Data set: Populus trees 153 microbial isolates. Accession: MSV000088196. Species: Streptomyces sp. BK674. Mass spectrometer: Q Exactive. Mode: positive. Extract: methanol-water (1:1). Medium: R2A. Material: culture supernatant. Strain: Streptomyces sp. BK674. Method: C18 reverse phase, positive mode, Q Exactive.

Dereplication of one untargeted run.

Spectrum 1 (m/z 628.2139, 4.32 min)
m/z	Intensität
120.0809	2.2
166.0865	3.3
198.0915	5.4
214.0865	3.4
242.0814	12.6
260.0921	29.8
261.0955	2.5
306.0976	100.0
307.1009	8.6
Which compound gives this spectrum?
Ion formula C30H34N3O12+; adduct and structure open. Another ion of the same compound would help confirm this.
Peak formulas, by exact mass: 198.0915: C13H12NO+; 242.0814: C14H12NO3+; 260.0921: C14H14NO4+; 306.0976: C15H16NO6+

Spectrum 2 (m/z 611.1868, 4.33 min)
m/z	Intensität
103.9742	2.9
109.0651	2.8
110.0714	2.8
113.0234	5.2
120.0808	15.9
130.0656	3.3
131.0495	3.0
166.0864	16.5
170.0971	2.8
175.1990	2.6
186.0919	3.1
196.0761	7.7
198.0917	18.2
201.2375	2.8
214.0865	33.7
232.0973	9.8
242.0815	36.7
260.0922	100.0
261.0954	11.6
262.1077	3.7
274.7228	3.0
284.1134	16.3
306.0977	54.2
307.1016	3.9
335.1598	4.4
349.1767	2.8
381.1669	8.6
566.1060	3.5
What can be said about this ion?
Ion formula C30H31N2O12+; adduct and structure open. Likely class: Carboxylic acids and derivatives.
Peak formulas, by exact mass: 113.0234: C5H5O3+; 166.0864: C9H12NO2+; 196.0761: C13H10NO+; 198.0917: C13H12NO+; 214.0865: C13H12NO2+; 232.0973: C13H14NO3+; 242.0815: C14H12NO3+; 260.0922: C14H14NO4+; 284.1134: C13H18NO6+; 306.0977: C15H16NO6+; 335.1598: C17H23N2O5+; 381.1669: C18H25N2O7+

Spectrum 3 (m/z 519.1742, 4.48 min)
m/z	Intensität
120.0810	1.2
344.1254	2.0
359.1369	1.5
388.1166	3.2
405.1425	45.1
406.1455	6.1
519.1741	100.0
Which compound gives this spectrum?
Likely formula C26H28N2O8 ([M+Na]+, ion C26H28N2NaO8+).
Peak formulas, by exact mass: 344.1254: C20H19NNaO3+; 388.1166: C21H19NNaO5+; 405.1425: C21H22N2NaO5+; 519.1741: precursor
